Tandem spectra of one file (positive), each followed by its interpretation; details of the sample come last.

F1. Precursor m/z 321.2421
1) mz 67.055 abund 7 "C5H7+"
2) mz 81.070 abund 10 "C6H9+"
3) mz 93.070 abund 8 "C7H9+"
4) mz 95.086 abund 9 "C7H11+"
5) mz 107.086 abund 11 "C8H11+"
6) mz 109.101 abund 100 "C8H13+"
7) mz 110.104 abund 10
8) mz 121.101 abund 7
9) mz 123.117 abund 9 "C9H15+ (loss of C11H18O3)"
10) mz 135.117 abund 41 "C10H15+ (loss of C10H18O3)"
11) mz 147.117 abund 8 "C11H15+ (loss of C9H18O3)"
12) mz 149.133 abund 11 "C11H17+ (loss of C9H16O3)"
13) mz 201.164 abund 7 "C15H21+ (loss of C5H12O3)"
14) mz 257.226 abund 51 "C19H29+ (loss of CH2O2 + H2O)"
15) mz 258.230 abund 11
16) mz 275.236 abund 14 "C19H31O+ (loss of CH2O2)"
17) mz 303.231 abund 30 "C20H31O2+ (loss of H2O)"
18) mz 304.234 abund 7
Annotation: Ion C20H33O3+, likely [M+H]+ of C20H32O3; structure open. Class: Prenol lipids. Estimated probability 0.94. Retention 5.1 min.

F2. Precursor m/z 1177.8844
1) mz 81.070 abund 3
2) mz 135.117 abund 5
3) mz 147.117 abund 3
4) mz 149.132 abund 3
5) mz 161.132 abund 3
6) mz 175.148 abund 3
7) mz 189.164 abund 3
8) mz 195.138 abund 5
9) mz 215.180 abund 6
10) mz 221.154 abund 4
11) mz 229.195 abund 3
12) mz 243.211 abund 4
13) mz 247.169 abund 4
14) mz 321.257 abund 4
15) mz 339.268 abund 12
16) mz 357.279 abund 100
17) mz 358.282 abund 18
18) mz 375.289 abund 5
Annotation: No annotation. Retention 5.0 min.

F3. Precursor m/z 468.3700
1) mz 81.070 abund 8 "C6H9+"
2) mz 95.086 abund 10 "C7H11+"
3) mz 107.086 abund 9 "C8H11+"
4) mz 109.101 abund 9 "C8H13+"
5) mz 119.085 abund 7 "C9H11+"
6) mz 121.101 abund 7
7) mz 133.101 abund 7 "C10H13+"
8) mz 145.101 abund 11 "C11H13+"
9) mz 147.117 abund 8 "C11H15+"
10) mz 159.117 abund 10 "C12H15+"
11) mz 161.133 abund 6 "C12H17+"
12) mz 173.132 abund 6 "C13H17+"
13) mz 213.164 abund 9 "C16H21+"
14) mz 397.310 abund 100 "C27H41O2+ (loss of H9NO3)"
15) mz 398.314 abund 33
16) mz 414.308 abund 7
17) mz 415.321 abund 39 "C27H43O3+ (loss of 2 H2O + NH3)"
18) mz 416.324 abund 13
Annotation: [M+NH4]+ of trihydroxycholestanoic acid (C27H46O5); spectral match. CC(CCCC(C)C1CCC2C3C(O)CC4CC(O)CCC4(C)C3CC(O)C12C)C(=O)O. Retention 5.0 min.

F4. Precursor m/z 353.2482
1) mz 81.070 abund 14 "C6H9+"
2) mz 93.070 abund 10 "C7H9+"
3) mz 95.086 abund 15 "C7H11+"
4) mz 107.086 abund 12 "C8H11+"
5) mz 109.101 abund 12 "C8H13+"
6) mz 119.086 abund 15 "C9H11+"
7) mz 121.101 abund 10
8) mz 133.101 abund 11 "C10H13+"
9) mz 135.117 abund 10 "C10H15+"
10) mz 145.101 abund 10 "C11H13+"
11) mz 147.117 abund 11 "C11H15+"
12) mz 199.148 abund 14 "C15H19+ (loss of C9H14O2)"
13) mz 211.148 abund 18 "C16H19+ (loss of C8H14O2)"
14) mz 271.206 abund 15 "C19H27O+ (loss of C5H6O)"
15) mz 289.216 abund 23 "C19H29O2+ (loss of C5H4)"
16) mz 307.241 abund 11 "C23H31+ (loss of CH2O2)"
17) mz 335.237 abund 34 "C24H31O+ (loss of H2O)"
18) mz 353.248 abund 100 "C24H33O2+ precursor"
Annotation: The ion is C24H33O2+. Estimated probability 1.00. Retention 4.8 min.

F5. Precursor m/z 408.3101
1) mz 107.086 abund 5 "C8H11+"
2) mz 121.101 abund 4
3) mz 133.101 abund 4
4) mz 135.117 abund 4
5) mz 147.117 abund 4
6) mz 159.117 abund 6 "C12H15+"
7) mz 161.132 abund 4
8) mz 213.164 abund 8 "C16H21+ (loss of C8H21NO4)"
9) mz 227.179 abund 4
10) mz 285.221 abund 4
11) mz 319.242 abund 10 "C24H31+ (loss of H11NO4)"
12) mz 337.252 abund 44 "C24H33O+ (loss of H9NO3)"
13) mz 338.256 abund 12
14) mz 355.263 abund 100 "C24H35O2+ (loss of 2 H2O + NH3)"
15) mz 356.267 abund 29
16) mz 373.274 abund 36 "C24H37O3+ (loss of H2O + NH3)"
17) mz 374.277 abund 10
18) mz 408.311 abund 8 "C24H42NO4+ precursor"
Annotation: The ion is C24H42NO4+. Class: Steroids and steroid derivatives. Estimated probability 1.00. Retention 4.9 min.

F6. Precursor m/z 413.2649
1) mz 81.070 abund 2 "C6H9+"
2) mz 95.085 abund 2 "C7H11+"
3) mz 107.086 abund 2 "C8H11+"
4) mz 109.101 abund 1 "C8H13+"
5) mz 119.085 abund 2 "C9H11+"
6) mz 121.101 abund 2
7) mz 133.101 abund 1 "C10H13+"
8) mz 135.117 abund 1 "C10H15+"
9) mz 145.101 abund 2 "C11H13+"
10) mz 147.117 abund 2 "C11H15+"
11) mz 159.117 abund 2 "C12H15+"
12) mz 213.164 abund 2 "C16H21+"
13) mz 337.252 abund 4
14) mz 355.263 abund 11
15) mz 359.285 abund 2
16) mz 373.274 abund 3
17) mz 395.293 abund 2
18) mz 413.266 abund 100 "C24H38NaO4+ precursor"
Annotation: The ion is C24H38NaO4+. Class: Steroids and steroid derivatives. Estimated probability 1.00. Retention 5.0 min.

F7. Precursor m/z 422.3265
1) mz 81.070 abund 18 "C6H9+"
2) mz 95.086 abund 18 "C7H11+"
3) mz 107.085 abund 17 "C8H11+"
4) mz 109.101 abund 21 "C8H13+"
5) mz 145.101 abund 42 "C11H13+"
6) mz 147.117 abund 16 "C11H15+"
7) mz 149.133 abund 18 "C11H17+"
8) mz 215.180 abund 19 "C16H23+"
9) mz 309.257 abund 100 "C23H33+ (loss of C2H11NO4)"
10) mz 310.260 abund 24
11) mz 337.252 abund 32 "C24H33O+ (loss of CH11NO3)"
12) mz 355.263 abund 74 "C24H35O2+ (loss of CH9NO2)"
13) mz 356.267 abund 22
14) mz 369.279 abund 22 "C25H37O2+ (loss of 2 H2O + NH3)"
15) mz 373.274 abund 72 "C24H37O3+ (loss of CH7NO)"
16) mz 374.277 abund 21
17) mz 405.300 abund 58 "C25H41O4+ (loss of NH3)"
18) mz 406.303 abund 16
Annotation: [M+NH4]+ of C25H40O4: methyl (3alpha)-3-hydroxy-12-oxocholan-24-oate, COC(=O)CCC(C)C1CCC2C3CCC4CC(O)CCC4(C)C3CC(=O)C12C, or an isomer much like it. Class: Steroids and steroid derivatives. Estimated probability 0.91. Retention 5.2 min.
Chance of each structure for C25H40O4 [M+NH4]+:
methyl (3alpha)-3-hydroxy-12-oxocholan-24-oate, COC(=O)CCC(C)C1CCC2C3CCC4CC(O)CCC4(C)C3CC(=O)C12C 35%
COC1CCC2(C)C(CCC3C2CC(=O)C2(C)C(C(C)CCC(=O)O)CCC32)C1 9%
COC(=O)CCC(C)C1CCC2C3CCC4CCCCC4(C)C3C(O)C(=O)C12C 3%
something else 53%

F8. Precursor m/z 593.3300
1) mz 81.070 abund 2
2) mz 89.060 abund 3
3) mz 121.101 abund 2
4) mz 123.117 abund 2
5) mz 126.092 abund 2
6) mz 171.117 abund 2
7) mz 173.132 abund 2
8) mz 180.102 abund 56 "C10H14NO2+"
9) mz 181.106 abund 6
10) mz 245.153 abund 2
11) mz 246.156 abund 2
12) mz 273.159 abund 3
13) mz 301.154 abund 100 "C17H21N2O3+"
14) mz 301.212 abund 2
15) mz 302.157 abund 19
16) mz 305.185 abund 3
17) mz 310.310 abund 4
18) mz 355.264 abund 10 "C24H35O2+"
Annotation: Ion C33H45N4O6+, likely [M+H]+ of C33H44N4O6; structure open. Class: Tetrapyrroles and derivatives. Estimated probability 0.97. Retention 5.3 min.
Chance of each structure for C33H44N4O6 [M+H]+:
Urobilinogen, CCC1=C(C)C(Cc2[nH]c(Cc3[nH]c(CC4NC(=O)C(C)=C4CC)c(C)c3CCC(=O)O)c(CCC(=O)O)c2C)NC1=O 45%
something else 55%

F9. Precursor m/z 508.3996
1) mz 69.070 abund 55 "C5H9+"
2) mz 81.070 abund 93 "C6H9+"
3) mz 93.070 abund 45 "C7H9+"
4) mz 95.086 abund 99 "C7H11+"
5) mz 104.107 abund 30
6) mz 107.086 abund 55 "C8H11+"
7) mz 109.101 abund 100 "C8H13+"
8) mz 119.086 abund 35 "C9H11+"
9) mz 121.101 abund 63
10) mz 123.117 abund 53 "C9H15+"
11) mz 133.101 abund 37 "C10H13+"
12) mz 135.117 abund 55 "C10H15+"
13) mz 139.112 abund 32 "C9H15O+"
14) mz 145.101 abund 31 "C11H13+"
15) mz 147.117 abund 36 "C11H15+"
16) mz 149.096 abund 53 "C10H13O+"
17) mz 153.127 abund 39 "C10H17O+"
18) mz 165.091 abund 40 "C10H13O2+"
Annotation: The ion is C30H54NO5+. Estimated probability 0.93. Retention 5.3 min.

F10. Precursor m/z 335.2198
1) mz 81.070 abund 12 "C6H9+"
2) mz 95.086 abund 14 "C7H11+"
3) mz 107.085 abund 6 "C8H11+"
4) mz 109.101 abund 14 "C8H13+"
5) mz 131.085 abund 9 "C10H11+"
6) mz 135.117 abund 9 "C10H15+"
7) mz 145.101 abund 7 "C11H13+ (loss of C9H18O4)"
8) mz 149.133 abund 6 "C11H17+ (loss of C9H14O4)"
9) mz 151.075 abund 10 "C9H11O2+ (loss of C11H20O2)"
10) mz 152.078 abund 8
11) mz 215.180 abund 7 "C16H23+ (loss of C4H8O4)"
12) mz 255.211 abund 7 "C19H27+ (loss of CH4O4)"
13) mz 271.205 abund 21 "C19H27O+ (loss of CH2O2 + H2O)"
14) mz 288.203 abund 6
15) mz 289.216 abund 35 "C19H29O2+ (loss of CH2O2)"
16) mz 290.219 abund 9
17) mz 301.215 abund 13
18) mz 335.219 abund 100 "C20H31O4+ precursor"
Annotation: The ion is C20H31O4+. Estimated probability 1.00. Retention 4.9 min.

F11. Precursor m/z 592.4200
1) mz 81.070 abund 12 "C6H9+"
2) mz 89.060 abund 14
3) mz 95.086 abund 14 "C7H11+"
4) mz 107.086 abund 13 "C8H11+"
5) mz 121.101 abund 15
6) mz 147.117 abund 9 "C11H15+"
7) mz 149.096 abund 11 "C10H13O+"
8) mz 167.107 abund 35 "C10H15O2+"
9) mz 171.117 abund 12 "C13H15+"
10) mz 180.102 abund 51 "C10H14NO2+"
11) mz 185.117 abund 9 "C10H17O3+"
12) mz 195.117 abund 11 "C15H15+"
13) mz 251.180 abund 12 "C19H23+"
14) mz 299.139 abund 42 "C14H21NO6+•"
15) mz 300.142 abund 10
16) mz 301.154 abund 42 "C14H23NO6+•"
17) mz 355.264 abund 100 "C24H35O2+"
18) mz 356.267 abund 27
Annotation: The ion is C34H58NO7+. Estimated probability 0.94. Retention 5.3 min.

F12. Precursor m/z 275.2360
1) mz 67.055 abund 19 "C5H7+"
2) mz 81.070 abund 67 "C6H9+ (loss of C13H22O)"
3) mz 93.070 abund 17 "C7H9+ (loss of C12H22O)"
4) mz 95.085 abund 28 "C7H11+ (loss of C12H20O)"
5) mz 107.086 abund 20 "C8H11+ (loss of C11H20O)"
6) mz 109.101 abund 24 "C8H13+ (loss of C11H18O)"
7) mz 121.101 abund 25
8) mz 123.117 abund 82 "C9H15+ (loss of C10H16O)"
9) mz 135.117 abund 100 "C10H15+ (loss of C9H16O)"
10) mz 147.117 abund 17 "C11H15+ (loss of C8H16O)"
11) mz 149.096 abund 28 "C10H13O+ (loss of C9H18)"
12) mz 149.132 abund 59 "C11H17+ (loss of C8H14O)"
13) mz 161.133 abund 24 "C12H17+ (loss of C7H14O)"
14) mz 175.148 abund 21 "C13H19+ (loss of C6H12O)"
15) mz 193.158 abund 19 "C13H21O+ (loss of C6H10)"
16) mz 217.195 abund 23 "C16H25+ (loss of C3H6O)"
17) mz 257.226 abund 19 "C19H29+ (loss of H2O)"
18) mz 275.236 abund 59 "C19H31O+ precursor"
Annotation: The ion is C19H31O+. Estimated probability 1.00. Retention 5.0 min.

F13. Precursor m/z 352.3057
1) mz 57.070 abund 21 "C4H9+"
2) mz 71.086 abund 23 "C5H11+"
3) mz 81.070 abund 5 "C6H9+"
4) mz 83.086 abund 5 "C6H11+"
5) mz 85.101 abund 24 "C6H13+"
6) mz 89.060 abund 100
7) mz 95.086 abund 5 "C7H11+"
8) mz 107.070 abund 6 "C4H11O3+"
9) mz 109.101 abund 5 "C8H13+"
10) mz 133.086 abund 36
11) mz 151.097 abund 5 "C6H15O4+"
12) mz 177.112 abund 7
13) mz 195.123 abund 29 "C8H19O5+ (loss of C10H23N)"
14) mz 229.216 abund 4
15) mz 230.140 abund 5
16) mz 301.216 abund 12
17) mz 335.279 abund 38 "C18H39O5+ (loss of NH3)"
18) mz 336.282 abund 9
Annotation: Ion C18H42NO5+, likely [M+NH4]+ of C18H38O5; structure open. Estimated probability 0.94. Retention 5.2 min.
Chance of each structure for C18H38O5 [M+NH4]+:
2-[2-[2-(2-decoxyethoxy)ethoxy]ethoxy]ethanol, CCCCCCCCCCOCCOCCOCCOCCO 37%
2-[2-[2-[2-(8-methylnonoxy)ethoxy]ethoxy]ethoxy]ethanol, CC(C)CCCCCCCOCCOCCOCCOCCO 5%
something else 58%

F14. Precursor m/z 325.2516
1) mz 95.086 abund 8 "C7H11+"
2) mz 105.070 abund 8 "C8H9+"
3) mz 107.085 abund 8 "C8H11+"
4) mz 109.101 abund 7 "C8H13+"
5) mz 119.085 abund 6 "C9H11+"
6) mz 145.101 abund 28 "C11H13+ (loss of C12H20O)"
7) mz 147.117 abund 67 "C11H15+ (loss of C12H18O)"
8) mz 148.120 abund 8
9) mz 159.117 abund 8 "C12H15+ (loss of C11H18O)"
10) mz 161.133 abund 9 "C12H17+ (loss of C11H16O)"
11) mz 165.128 abund 7 "C11H17O+ (loss of C12H16)"
12) mz 197.132 abund 7 "C15H17+ (loss of C8H16O)"
13) mz 199.148 abund 9 "C15H19+ (loss of C8H14O)"
14) mz 213.164 abund 8 "C16H21+ (loss of C7H12O)"
15) mz 215.180 abund 8 "C16H23+ (loss of C7H10O)"
16) mz 307.241 abund 22 "C23H31+ (loss of H2O)"
17) mz 308.245 abund 6
18) mz 325.252 abund 100 "C23H33O+ precursor"
Annotation: The ion is C23H33O+. Estimated probability 0.99. Retention 4.8 min.

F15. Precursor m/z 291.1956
1) mz 67.055 abund 71 "C5H7+"
2) mz 69.070 abund 56 "C5H9+"
3) mz 81.070 abund 76 "C6H9+"
4) mz 93.070 abund 63 "C7H9+ (loss of C11H18O3)"
5) mz 95.086 abund 58 "C7H11+ (loss of C11H16O3)"
6) mz 105.070 abund 31 "C8H9+ (loss of C10H18O3)"
7) mz 107.086 abund 94 "C8H11+ (loss of C10H16O3)"
8) mz 109.101 abund 81 "C8H13+ (loss of C10H14O3)"
9) mz 119.086 abund 31 "C9H11+ (loss of C9H16O3)"
10) mz 121.101 abund 42
11) mz 133.101 abund 32 "C10H13+ (loss of C8H14O3)"
12) mz 135.117 abund 41 "C10H15+ (loss of C8H12O3)"
13) mz 149.133 abund 36 "C11H17+ (loss of C7H10O3)"
14) mz 159.119 abund 45
15) mz 165.091 abund 95 "C10H13O2+ (loss of C8H14O)"
16) mz 245.191 abund 33
17) mz 273.184 abund 33 "C18H25O2+ (loss of H2O)"
18) mz 291.195 abund 100 "C18H27O3+ precursor"
Annotation: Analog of FA 18:4; mass difference +13.9793, +O -H2. That gives C18H26O3 ([M+H]+). Probably CH2 oxidized to a carbonyl; the site is not known. The link is tentative. Retention 5.2 min.

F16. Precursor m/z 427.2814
1) mz 81.070 abund 7 "C6H9+"
2) mz 83.086 abund 3 "C6H11+"
3) mz 93.070 abund 3 "C7H9+"
4) mz 95.086 abund 8 "C7H11+"
5) mz 107.086 abund 4 "C8H11+"
6) mz 109.101 abund 6 "C8H13+"
7) mz 119.086 abund 3 "C9H11+"
8) mz 121.101 abund 4
9) mz 123.117 abund 4 "C9H15+"
10) mz 133.101 abund 3 "C10H13+"
11) mz 135.117 abund 4 "C10H15+"
12) mz 147.117 abund 4 "C11H15+"
13) mz 149.096 abund 18 "C10H13O+"
14) mz 149.133 abund 3 "C11H17+"
15) mz 161.133 abund 4 "C12H17+"
16) mz 189.127 abund 4 "C13H17O+"
17) mz 215.179 abund 3 "C16H23+"
18) mz 427.282 abund 100 "C25H40NaO4+ precursor"
Annotation: Level 3: related to the [M+Na]+ ion of 3Beta-Hydroxy-23,24-Bisnorchol-5-Enic Acid, CC(C(=O)O)C1CCC2C3CC=C4CC(O)CCC4(C)C3CCC12C, with +C3H6O (+58.0419 Da). Likely C25H40O4, observed as [M+Na]+. The formula is firmer than the structure. Retention 5.2 min.

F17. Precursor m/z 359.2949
1) mz 81.070 abund 55 "C6H9+"
2) mz 93.070 abund 16 "C7H9+"
3) mz 95.086 abund 56 "C7H11+"
4) mz 107.086 abund 26 "C8H11+"
5) mz 109.101 abund 41 "C8H13+"
6) mz 121.101 abund 37
7) mz 123.117 abund 21 "C9H15+"
8) mz 135.117 abund 56 "C10H15+"
9) mz 149.133 abund 43 "C11H17+"
10) mz 151.075 abund 55 "C9H11O2+"
11) mz 163.075 abund 20 "C10H11O2+ (loss of C14H28)"
12) mz 163.148 abund 23 "C12H19+ (loss of C12H20O2)"
13) mz 175.112 abund 15 "C12H15O+ (loss of C12H24O)"
14) mz 177.091 abund 16 "C11H13O2+ (loss of C13H26)"
15) mz 191.107 abund 100 "C12H15O2+ (loss of C12H24)"
16) mz 195.138 abund 13 "C12H19O2+ (loss of C12H20)"
17) mz 205.122 abund 17 "C13H17O2+ (loss of C11H22)"
18) mz 359.294 abund 29 "C24H39O2+ precursor"
Annotation: The ion is C24H39O2+. Class: Steroids and steroid derivatives. Estimated probability 1.00. Retention 5.3 min.

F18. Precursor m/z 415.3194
1) mz 59.050 abund 30
2) mz 81.070 abund 40 "C6H9+"
3) mz 93.070 abund 21 "C7H9+"
4) mz 95.086 abund 43 "C7H11+"
5) mz 107.086 abund 32 "C8H11+"
6) mz 109.101 abund 34 "C8H13+"
7) mz 119.086 abund 76 "C9H11+"
8) mz 121.101 abund 25
9) mz 133.101 abund 21 "C10H13+"
10) mz 135.080 abund 24
11) mz 135.117 abund 25 "C10H15+"
12) mz 145.101 abund 21 "C11H13+"
13) mz 147.117 abund 24 "C11H15+"
14) mz 159.117 abund 24 "C12H15+"
15) mz 161.132 abund 26 "C12H17+"
16) mz 397.309 abund 100 "C27H41O2+ (loss of H2O)"
17) mz 398.312 abund 32
18) mz 415.318 abund 66 "C27H43O3+ precursor"
Annotation: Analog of zymosterone (CC(C)=CCCC(C)C1CCC2C3=C(CCC21C)C1(C)CCC(=O)CC1CC3); mass difference +31.9898, +O2. So [M+H]+ of C27H42O3. Treat the relationship as a lead only. Retention 5.2 min.

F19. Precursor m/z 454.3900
1) mz 69.070 abund 18 "C5H9+"
2) mz 81.070 abund 29 "C6H9+"
3) mz 93.070 abund 18 "C7H9+"
4) mz 95.086 abund 33 "C7H11+"
5) mz 107.086 abund 26 "C8H11+"
6) mz 109.101 abund 34 "C8H13+"
7) mz 119.086 abund 19 "C9H11+"
8) mz 121.101 abund 26
9) mz 123.117 abund 15 "C9H15+"
10) mz 133.101 abund 17 "C10H13+"
11) mz 135.117 abund 17 "C10H15+"
12) mz 145.101 abund 19 "C11H13+"
13) mz 147.117 abund 18 "C11H15+"
14) mz 149.096 abund 18 "C10H13O+"
15) mz 159.117 abund 21 "C12H15+"
16) mz 383.331 abund 100 "C27H43O+ (loss of H9NO3)"
17) mz 384.334 abund 30
18) mz 401.341 abund 48 "C27H45O2+ (loss of 2 H2O + NH3)"
Annotation: [M+NH4]+ of C27H48O4: 5beta-cholestane-3alpha,7alpha,12alpha,26-tetrol, CC(CO)CCCC(C)C1CCC2C3C(O)CC4CC(O)CCC4(C)C3CC(O)C12C, or an isomer much like it. Class: Steroids and steroid derivatives. Estimated probability 0.91. Retention 5.1 min.
Chance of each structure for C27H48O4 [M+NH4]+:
5beta-cholestane-3alpha,7alpha,12alpha,26-tetrol, CC(CO)CCCC(C)C1CCC2C3C(O)CC4CC(O)CCC4(C)C3CC(O)C12C 41%
5beta-Cholestane-3alpha,7alpha,12alpha,23-tetrol, CC(C)CC(O)CC(C)C1CCC2C3C(O)CC4CC(O)CCC4(C)C3CC(O)C12C 5%
Cholestane-3,7,12,25-tetrol, CC(CCCC(C)(C)O)C1CCC2C3C(O)CC4CC(O)CCC4(C)C3CC(O)C12C 4%
5alpha-Cholestane-3alpha,7alpha,16alpha,26-tetrol, CC(CO)CCCC(C)C1C(O)CC2C3C(O)CC4CC(O)CCC4(C)C3CCC21C 4%
5beta-cholestane-3alpha,7alpha,12alpha,24-tetrol, CC(C)C(O)CCC(C)C1CCC2C3C(O)CC4CC(O)CCC4(C)C3CC(O)C12C 3%
something else 43%

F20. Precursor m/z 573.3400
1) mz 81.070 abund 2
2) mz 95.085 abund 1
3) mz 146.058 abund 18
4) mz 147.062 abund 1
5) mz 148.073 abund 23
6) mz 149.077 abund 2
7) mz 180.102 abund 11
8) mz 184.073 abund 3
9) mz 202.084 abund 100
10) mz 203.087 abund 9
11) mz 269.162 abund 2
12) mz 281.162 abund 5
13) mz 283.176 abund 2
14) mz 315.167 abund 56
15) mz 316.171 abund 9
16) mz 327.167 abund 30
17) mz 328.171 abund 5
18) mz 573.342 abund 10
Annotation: No annotation. Retention 5.0 min.

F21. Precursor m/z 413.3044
1) mz 81.070 abund 73 "C6H9+"
2) mz 93.070 abund 42 "C7H9+"
3) mz 95.086 abund 90 "C7H11+"
4) mz 107.086 abund 67 "C8H11+"
5) mz 109.101 abund 74 "C8H13+"
6) mz 119.086 abund 44 "C9H11+"
7) mz 121.101 abund 63
8) mz 133.101 abund 60 "C10H13+"
9) mz 135.117 abund 46 "C10H15+"
10) mz 145.101 abund 45 "C11H13+"
11) mz 147.117 abund 62 "C11H15+"
12) mz 159.117 abund 55 "C12H15+"
13) mz 161.133 abund 58 "C12H17+"
14) mz 201.164 abund 43 "C15H21+"
15) mz 215.180 abund 48 "C16H23+ (loss of C11H18O3)"
16) mz 255.211 abund 53
17) mz 395.294 abund 69 "C27H39O2+ (loss of H2O)"
18) mz 413.306 abund 100 "C27H41O3+ precursor"
Annotation: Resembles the [M+H-H2O]+ spectrum of Asiatic Acid (CC1CCC2(C(=O)O)CCC3(C)C(=CCC4C5(C)CC(O)C(O)C(C)(CO)C5CCC43C)C2C1C, m/z 471.3469); the precursor differs by -C3H6O. Ion formula C27H41O3+. The scaffold is a hypothesis. Retention 5.0 min.

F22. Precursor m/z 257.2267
1) mz 69.070 abund 17 "C5H9+ (loss of C14H20)"
2) mz 71.086 abund 13 "C5H11+ (loss of C14H18)"
3) mz 81.070 abund 23 "C6H9+ (loss of C13H20)"
4) mz 83.086 abund 16 "C6H11+ (loss of C13H18)"
5) mz 95.086 abund 36 "C7H11+ (loss of C12H18)"
6) mz 107.086 abund 21 "C8H11+ (loss of C11H18)"
7) mz 109.101 abund 50 "C8H13+ (loss of C11H16)"
8) mz 119.085 abund 39 "C9H11+ (loss of C10H18)"
9) mz 121.101 abund 16
10) mz 133.101 abund 22 "C10H13+ (loss of C9H16)"
11) mz 135.117 abund 28 "C10H15+ (loss of C9H14)"
12) mz 147.117 abund 20 "C11H15+ (loss of C8H14)"
13) mz 149.133 abund 15 "C11H17+ (loss of C8H12)"
14) mz 161.132 abund 25 "C12H17+ (loss of C7H12)"
15) mz 175.148 abund 17 "C13H19+ (loss of C6H10)"
16) mz 201.164 abund 18 "C15H21+ (loss of C4H8)"
17) mz 240.269 abund 16
18) mz 257.227 abund 100 "C19H29+ precursor"
Annotation: The ion is C19H29+. Estimated probability 0.99. Retention 5.1 min.

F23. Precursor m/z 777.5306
1) mz 145.101 abund 10 "C11H13+"
2) mz 147.117 abund 28 "C11H15+"
3) mz 161.133 abund 4 "C12H17+"
4) mz 165.127 abund 4
5) mz 199.148 abund 4 "C15H19+"
6) mz 213.164 abund 4 "C16H21+"
7) mz 307.241 abund 7 "C23H31+"
8) mz 325.252 abund 66 "C23H33O+"
9) mz 326.256 abund 12
10) mz 335.237 abund 10 "C24H31O+"
11) mz 353.248 abund 21 "C24H33O2+"
12) mz 354.251 abund 4
13) mz 371.258 abund 100 "C24H35O3+"
14) mz 372.262 abund 21
15) mz 387.214 abund 33 "C23H31O5+"
16) mz 388.218 abund 22 "C30H28+•"
17) mz 389.268 abund 26 "C24H37O4+"
18) mz 390.272 abund 6
Annotation: The ion is C48H73O8+. Estimated probability 1.00. Retention 4.8 min.

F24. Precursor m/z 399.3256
1) mz 81.070 abund 65 "C6H9+"
2) mz 95.086 abund 80 "C7H11+"
3) mz 107.086 abund 36 "C8H11+"
4) mz 109.101 abund 61 "C8H13+"
5) mz 121.101 abund 49
6) mz 135.117 abund 78 "C10H15+"
7) mz 147.117 abund 33 "C11H15+"
8) mz 149.133 abund 71 "C11H17+"
9) mz 161.133 abund 33 "C12H17+"
10) mz 163.148 abund 45 "C12H19+"
11) mz 175.148 abund 28 "C13H19+"
12) mz 177.164 abund 29 "C13H21+"
13) mz 189.164 abund 27 "C14H21+"
14) mz 215.180 abund 27 "C16H23+ (loss of C11H20O2)"
15) mz 323.273 abund 44 "C24H35+ (loss of C3H8O2)"
16) mz 341.284 abund 37 "C24H37O+ (loss of C3H6O)"
17) mz 359.295 abund 100 "C24H39O2+ (loss of C3H4)"
18) mz 399.326 abund 66 "C27H43O2+ precursor"
Annotation: The ion is C27H43O2+. Class: Steroids and steroid derivatives. Estimated probability 1.00. Retention 5.3 min.

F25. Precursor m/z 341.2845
1) mz 81.069 abund 14 "C6H9+"
2) mz 85.064 abund 15 "C5H9O+"
3) mz 95.084 abund 16
4) mz 107.084 abund 9
5) mz 109.100 abund 18
6) mz 121.100 abund 11
7) mz 135.117 abund 16 "C10H15+"
8) mz 147.117 abund 11 "C11H15+ (loss of C13H22O)"
9) mz 149.132 abund 13 "C11H17+ (loss of C13H20O)"
10) mz 159.117 abund 14 "C12H15+ (loss of C12H22O)"
11) mz 161.132 abund 10 "C12H17+ (loss of C12H20O)"
12) mz 187.148 abund 11 "C14H19+ (loss of C10H18O)"
13) mz 213.164 abund 20 "C16H21+ (loss of C8H16O)"
14) mz 227.180 abund 13 "C17H23+ (loss of C7H14O)"
15) mz 301.141 abund 10
16) mz 323.273 abund 100 "C24H35+ (loss of H2O)"
17) mz 324.276 abund 28
18) mz 341.284 abund 83 "C24H37O+ precursor"
Annotation: The ion is C24H37O+. Class: Steroids and steroid derivatives. Estimated probability 1.00. Retention 5.4 min.

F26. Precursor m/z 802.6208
1) mz 135.117 abund 5 "C10H15+"
2) mz 195.138 abund 5 "C12H19O2+"
3) mz 215.180 abund 6 "C16H23+"
4) mz 221.154 abund 4 "C14H21O2+"
5) mz 337.252 abund 4 "C24H33O+"
6) mz 338.256 abund 4 "C16H36NO6+"
7) mz 339.268 abund 11 "C24H35O+"
8) mz 355.263 abund 10 "C24H35O2+"
9) mz 356.266 abund 12
10) mz 357.279 abund 100 "C24H37O2+"
11) mz 358.282 abund 23
12) mz 373.274 abund 6 "C24H37O3+"
13) mz 374.277 abund 7
14) mz 375.288 abund 8 "C24H39O3+"
15) mz 408.311 abund 6 "C24H42NO4+"
16) mz 409.314 abund 7 "C21H45O7+"
17) mz 410.325 abund 6 "C24H44NO4+"
18) mz 413.266 abund 19 "C26H37O4+"
Annotation: The ion is C48H84NO8+. Another ion of the same compound would help confirm this. Estimated probability 0.97. Retention 5.0 min.

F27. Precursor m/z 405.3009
1) mz 81.070 abund 32 "C6H9+"
2) mz 95.086 abund 29 "C7H11+"
3) mz 105.070 abund 33 "C8H9+"
4) mz 107.086 abund 23 "C8H11+"
5) mz 109.101 abund 24 "C8H13+"
6) mz 133.101 abund 33 "C10H13+"
7) mz 145.101 abund 28 "C11H13+"
8) mz 147.117 abund 29 "C11H15+"
9) mz 159.117 abund 68 "C12H15+"
10) mz 161.133 abund 39 "C12H17+"
11) mz 173.133 abund 23 "C13H17+"
12) mz 199.148 abund 25 "C15H19+"
13) mz 337.252 abund 36 "C24H33O+ (loss of CH8O3)"
14) mz 355.263 abund 36 "C24H35O2+ (loss of CH6O2)"
15) mz 369.279 abund 100 "C25H37O2+ (loss of 2 H2O)"
16) mz 370.282 abund 32
17) mz 387.290 abund 67 "C25H39O3+ (loss of H2O)"
18) mz 388.293 abund 22
Annotation: The ion is C25H41O4+. Class: Steroids and steroid derivatives. Estimated probability 1.00. Retention 5.2 min.

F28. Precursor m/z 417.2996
1) mz 69.070 abund 6 "C5H9+"
2) mz 81.070 abund 10 "C6H9+"
3) mz 95.086 abund 11 "C7H11+"
4) mz 107.085 abund 5 "C8H11+"
5) mz 109.101 abund 6 "C8H13+"
6) mz 149.096 abund 13 "C10H13O+"
7) mz 163.112 abund 7 "C11H15O+"
8) mz 165.091 abund 100 "C10H13O2+"
9) mz 166.094 abund 10
10) mz 175.112 abund 6 "C12H15O+"
11) mz 177.091 abund 12 "C11H13O2+"
12) mz 191.107 abund 11 "C12H15O2+"
13) mz 199.112 abund 6 "C14H15O+"
14) mz 203.106 abund 8 "C13H15O2+"
15) mz 205.122 abund 15 "C13H17O2+"
16) mz 399.289 abund 17 "C26H39O3+ (loss of H2O)"
17) mz 400.292 abund 5
18) mz 417.300 abund 8 "C26H41O4+ precursor"
Annotation: The ion is C26H41O4+. Estimated probability 1.00. Retention 5.4 min.

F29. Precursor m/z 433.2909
1) mz 69.070 abund 14 "C5H9+"
2) mz 81.070 abund 25 "C6H9+"
3) mz 93.070 abund 13 "C7H9+"
4) mz 95.086 abund 29 "C7H11+"
5) mz 107.085 abund 17 "C8H11+"
6) mz 109.101 abund 23 "C8H13+"
7) mz 119.086 abund 46 "C9H11+"
8) mz 121.101 abund 21
9) mz 123.117 abund 14 "C9H15+"
10) mz 135.080 abund 22 "C9H11O+"
11) mz 135.117 abund 15 "C10H15+"
12) mz 149.096 abund 21 "C10H13O+"
13) mz 150.099 abund 12
14) mz 151.075 abund 20 "C9H11O2+"
15) mz 165.091 abund 100 "C10H13O2+"
16) mz 179.037 abund 26
17) mz 196.064 abund 19
18) mz 433.287 abund 17
Annotation: The ion is C26H41O5+. Estimated probability 0.99. Retention 5.3 min.

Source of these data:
Source: Rattus norvegicus
Mass spectrometer: Q Exactive
Run details: material: feces
Title: ONR RatStudy
Keywords: Sleep Deprivation
MassIVE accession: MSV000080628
